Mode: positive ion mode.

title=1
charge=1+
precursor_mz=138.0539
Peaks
peak 65.039 / 5.0 <C5H5+ loss of C2H3NO2>
peak 67.054 / 2.8 <C5H7+ loss of C2HNO2>
peak 78.034 / 4.3 <C5H4N+ loss of C2H4O2>
peak 79.041 / 2.6
peak 92.050 / 19.8 <C6H6N+ loss of CH2O2>
peak 93.057 / 5.5
peak 94.065 / 24.2 <C6H8N+ loss of CO2>
peak 95.068 / 2.3
peak 110.060 / 6.8 <C6H8NO+ loss of CO>
peak 138.054 / 100.0 <C7H8NO2+ (precursor)>
$$$$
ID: Ion formula C7H8NO2+; adduct and structure open. Class: Pyridines and derivatives. RT 8.6 min. Collision energy 20.

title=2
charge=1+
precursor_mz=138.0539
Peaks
peak 65.039 / 5.1 <C5H5+ loss of C2H3NO2>
peak 67.054 / 2.4 <C5H7+ loss of C2HNO2>
peak 78.034 / 3.6 <C5H4N+ loss of C2H4O2>
peak 79.041 / 2.5
peak 80.050 / 0.8 <C5H6N+ loss of C2H2O2>
peak 92.050 / 17.1 <C6H6N+ loss of CH2O2>
peak 93.057 / 4.1
peak 94.065 / 21.1 <C6H8N+ loss of CO2>
peak 95.069 / 1.3
peak 96.044 / 2.7 <C5H6NO+ loss of C2H2O>
peak 110.061 / 6.3 <C6H8NO+ loss of CO>
peak 138.054 / 100.0 <C7H8NO2+ (precursor)>
$$$$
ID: Ion formula C7H8NO2+; adduct and structure open. RT 8.6 min. Collision energy 20.

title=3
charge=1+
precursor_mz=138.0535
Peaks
peak 65.039 / 7.2 <C5H5+ loss of C2H3NO2>
peak 67.054 / 2.3 <C5H7+ loss of C2HNO2>
peak 78.034 / 3.9 <C5H4N+ loss of C2H4O2>
peak 79.041 / 2.9
peak 92.050 / 24.5 <C6H6N+ loss of CH2O2>
peak 93.056 / 5.8
peak 94.065 / 28.9 <C6H8N+ loss of CO2>
peak 95.069 / 1.3
peak 96.044 / 4.3 <C5H6NO+ loss of C2H2O>
peak 110.060 / 7.3 <C6H8NO+ loss of CO>
peak 138.054 / 100.0 <C7H8NO2+ (precursor)>
$$$$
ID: Ion formula C7H8NO2+; adduct and structure open. RT 8.7 min. Collision energy 20.

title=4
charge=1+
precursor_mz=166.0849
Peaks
peak 79.054 / 3.2
peak 91.054 / 2.8
peak 93.069 / 3.6
peak 103.055 / 25.5 <C8H7+ loss of CH5NO2>
peak 107.050 / 3.4
peak 120.081 / 100.0 <C8H10N+ phenylalanine immonium>
peak 121.083 / 10.2
peak 166.086 / 2.1 <C9H12NO2+ (precursor)>
$$$$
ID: [M+H]+ of C9H11NO2: Phenylalanine, NC(Cc1ccccc1)C(=O)O. RT 8.7 min. Collision energy 20.
Chance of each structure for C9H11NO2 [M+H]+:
Phenylalanine, NC(Cc1ccccc1)C(=O)O 95%
none of these 5%

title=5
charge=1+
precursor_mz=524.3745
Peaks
peak 86.097 / 2.6 <C5H12N+>
peak 104.108 / 46.4 <C5H14NO+>
peak 105.111 / 3.1
peak 184.072 / 45.7 <C5H15NO4P+>
peak 185.077 / 3.2
peak 258.110 / 1.4
peak 341.305 / 1.2
peak 506.361 / 3.9 <C26H53NO6P+ loss of H2O>
peak 507.361 / 1.2
peak 522.357 / 12.7
peak 524.372 / 100.0 <C26H55NO7P+ (precursor)>
$$$$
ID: Ion formula C26H55NO7P+; adduct and structure open. RT 8.8 min. Collision energy 20.

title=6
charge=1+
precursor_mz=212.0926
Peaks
peak 72.081 / 21.7 <C4H10N+>
peak 90.092 / 15.8 <C4H12NO+>
peak 123.011 / 28.9 <C3H7O3S+ loss of C4H11NO>
peak 212.094 / 100.0 <C7H18NO4S+ (precursor)>
$$$$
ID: Ion formula C7H18NO4S+; adduct and structure open. RT 8.8 min. Collision energy 20.
Chance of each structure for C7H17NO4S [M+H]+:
C[N+](C)(CCO)CCCS(=O)(=O)[O-] 30%
none of these 70%

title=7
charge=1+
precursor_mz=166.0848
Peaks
peak 79.054 / 2.1
peak 91.054 / 2.3
peak 93.070 / 3.3
peak 103.054 / 20.0 <C8H7+ loss of CH5NO2>
peak 107.049 / 2.9
peak 120.080 / 100.0 <C8H10N+ phenylalanine immonium>
peak 121.084 / 8.6
peak 131.049 / 2.8
$$$$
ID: [M+H]+ of C9H11NO2: Phenylalanine, NC(Cc1ccccc1)C(=O)O. RT 8.8 min. Collision energy 20.
Chance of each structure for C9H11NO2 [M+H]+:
Phenylalanine, NC(Cc1ccccc1)C(=O)O 95%
none of these 5%

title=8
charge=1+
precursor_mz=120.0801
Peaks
peak 77.039 / 13.0 <C6H5+ loss of C2H5N>
peak 91.055 / 18.5 <C7H7+ loss of CH3N>
peak 92.058 / 2.4
peak 93.070 / 10.8 <C7H9+ loss of HCN>
peak 95.049 / 11.0
peak 103.055 / 71.5 <C8H7+ loss of NH3>
peak 104.058 / 6.8
peak 105.045 / 28.6
peak 106.049 / 2.6
peak 118.064 / 3.2
peak 118.087 / 15.6
peak 120.080 / 100.0 <C8H10N+ (precursor)>
$$$$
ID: Ion formula C8H10N+; adduct and structure open. May be an in-source fragment. RT 8.8 min. Collision energy 20.

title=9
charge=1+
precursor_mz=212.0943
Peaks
peak 72.081 / 23.4 <C4H10N+>
peak 88.075 / 4.8 <C4H10NO+>
peak 90.091 / 19.1 <C4H12NO+>
peak 123.011 / 17.9 <C3H7O3S+ loss of C4H11NO>
peak 168.068 / 9.1 <C5H14NO3S+ loss of C2H4O>
peak 212.094 / 100.0 <C7H18NO4S+ (precursor)>
$$$$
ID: Ion formula C7H18NO4S+; adduct and structure open. RT 8.8 min. Collision energy 20.
Chance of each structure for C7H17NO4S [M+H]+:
C[N+](C)(CCO)CCCS(=O)(=O)[O-] 30%
none of these 70%

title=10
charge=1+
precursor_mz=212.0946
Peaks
peak 72.081 / 18.7 <C4H10N+>
peak 88.076 / 4.2 <C4H10NO+>
peak 90.092 / 17.1 <C4H12NO+>
peak 123.011 / 20.3 <C3H7O3S+ loss of C4H11NO>
peak 168.067 / 10.9
peak 212.094 / 100.0 <C7H18NO4S+ (precursor)>
$$$$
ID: Ion formula C7H18NO4S+; adduct and structure open. RT 8.9 min. Collision energy 20.
Chance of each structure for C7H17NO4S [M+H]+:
C[N+](C)(CCO)CCCS(=O)(=O)[O-] 30%
none of these 70%

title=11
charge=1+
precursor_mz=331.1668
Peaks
peak 120.080 / 84.2 <C8H10N+>
peak 121.084 / 5.8
peak 131.048 / 3.1
peak 149.059 / 2.9
peak 166.085 / 100.0 <C9H12NO2+>
peak 167.088 / 9.5
peak 168.068 / 2.5
$$$$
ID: Ion formula C18H23N2O4+; adduct and structure open. Class: Carboxylic acids and derivatives. RT 8.9 min. Collision energy 20.

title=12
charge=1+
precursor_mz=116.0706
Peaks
peak 70.065 / 100.0 <C4H8N+ loss of CH2O2>
peak 71.069 / 4.9
peak 103.054 / 4.4
peak 116.070 / 9.9 <C5H10NO2+ (precursor)>
$$$$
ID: Ion formula C5H10NO2+; adduct and structure open. May be an in-source fragment. RT 8.9 min. Collision energy 20.

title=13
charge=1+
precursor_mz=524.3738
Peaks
peak 86.097 / 2.1 <C5H12N+>
peak 104.108 / 44.1 <C5H14NO+>
peak 105.111 / 2.4
peak 124.999 / 0.9
peak 166.085 / 1.9 <C9H12NO2+>
peak 184.072 / 42.7 <C5H15NO4P+>
peak 185.075 / 2.2
peak 258.108 / 1.2
peak 341.305 / 1.1
peak 506.360 / 4.5 <C26H53NO6P+ loss of H2O>
peak 507.367 / 0.9
peak 522.356 / 14.6
peak 524.372 / 100.0 <C26H55NO7P+ (precursor)>
$$$$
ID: Ion formula C26H55NO7P+; adduct and structure open. RT 8.9 min. Collision energy 20.

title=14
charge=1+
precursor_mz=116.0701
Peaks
peak 70.065 / 100.0 <C4H8N+ loss of CH2O2>
peak 71.069 / 5.0
peak 116.070 / 12.7 <C5H10NO2+ (precursor)>
$$$$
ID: Ion formula C5H10NO2+; adduct and structure open. May be an in-source fragment. RT 8.9 min. Collision energy 20.

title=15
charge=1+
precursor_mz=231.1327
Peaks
peak 70.065 / 28.7 <C4H8N+>
peak 116.071 / 100.0 <C5H10NO2+>
peak 117.074 / 5.3
$$$$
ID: Ion formula C10H19N2O4+; adduct and structure open. RT 9.0 min. Collision energy 20.

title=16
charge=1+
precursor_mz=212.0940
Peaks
peak 72.081 / 17.1 <C4H10N+>
peak 86.097 / 2.4 <C5H12N+>
peak 88.076 / 4.2 <C4H10NO+>
peak 90.092 / 17.4 <C4H12NO+>
peak 123.011 / 20.8 <C3H7O3S+ loss of C4H11NO>
peak 141.022 / 1.7 <C3H9O4S+ loss of C4H9N>
peak 168.067 / 10.1 <C5H14NO3S+ loss of C2H4O>
peak 212.094 / 100.0 <C7H18NO4S+ (precursor)>
$$$$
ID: Ion formula C7H18NO4S+; adduct and structure open. Class: Organic sulfonic acids and derivatives. RT 9.0 min. Collision energy 20.
Chance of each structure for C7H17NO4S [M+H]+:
C[N+](C)(CCO)CCCS(=O)(=O)[O-] 30%
none of these 70%

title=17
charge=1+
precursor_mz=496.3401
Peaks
peak 86.097 / 4.4 <C5H12N+>
peak 104.107 / 53.3 <C5H14NO+>
peak 105.111 / 3.4
peak 130.086 / 5.0 <C6H12NO2+>
peak 132.101 / 3.1 <C6H14NO2+>
peak 184.072 / 56.9 <C5H15NO4P+>
peak 185.075 / 3.7
peak 258.109 / 1.5
peak 313.275 / 1.9
peak 478.329 / 4.3 <C24H49NO6P+ loss of H2O>
peak 479.334 / 1.7
peak 496.341 / 100.0 <C24H51NO7P+ (precursor)>
$$$$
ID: Ion formula C24H51NO7P+; adduct and structure open. Class: Glycerophospholipids. RT 9.2 min. Collision energy 20.

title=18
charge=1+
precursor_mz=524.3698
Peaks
peak 86.097 / 2.2 <C5H12N+>
peak 104.107 / 46.9 <C5H14NO+>
peak 105.111 / 2.5
peak 116.071 / 5.6 <C5H10NO2+>
peak 125.000 / 1.0
peak 130.085 / 1.4
peak 132.101 / 1.4
peak 184.072 / 50.4 <C5H15NO4P+>
peak 185.076 / 2.7
peak 258.111 / 1.6
peak 506.361 / 4.4 <C26H53NO6P+ loss of H2O>
peak 507.359 / 1.4
peak 522.355 / 14.0
peak 524.372 / 100.0 <C26H55NO7P+ (precursor)>
$$$$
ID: Ion formula C26H55NO7P+; adduct and structure open. RT 9.2 min. Collision energy 20.

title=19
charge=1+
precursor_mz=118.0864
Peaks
peak 70.066 / 100.0 <C4H8N+ loss of CH4O2>
peak 71.069 / 12.6
peak 72.081 / 27.4 <C4H10N+ loss of CH2O2>
peak 77.005 / 4.2
peak 91.055 / 5.0
peak 103.055 / 7.7
peak 116.071 / 9.4
peak 118.086 / 27.1 <C5H12NO2+ (precursor)>
$$$$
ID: Ion formula C5H12NO2+; adduct and structure open. RT 9.4 min. Collision energy 20.

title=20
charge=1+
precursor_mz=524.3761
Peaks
peak 86.096 / 3.5 <C5H12N+>
peak 104.107 / 49.4 <C5H14NO+>
peak 105.111 / 2.3
peak 118.086 / 2.2 <C5H12NO2+>
peak 184.072 / 53.0 <C5H15NO4P+>
peak 185.075 / 3.2
peak 258.111 / 1.4
peak 506.361 / 5.2 <C26H53NO6P+ loss of H2O>
peak 507.365 / 1.1
peak 522.354 / 12.5
peak 524.371 / 100.0 <C26H55NO7P+ (precursor)>
$$$$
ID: Ion formula C26H55NO7P+; adduct and structure open. Class: Glycerophospholipids. RT 9.4 min. Collision energy 20.

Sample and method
Source: Homo sapiens
Mass spectrometer: Bruker Impact II QqTOF
Sample metadata: clinical group: compensated NAFLD-related cirrhosis; material: serum; method: HILIC; SeQuant ZIC-pHILIC Column; Bruker Impact II QqTOF; chromatography: HILIC; SeQuant ZIC-pHILIC Column
Title: Cirrhosis-related metabolomics study
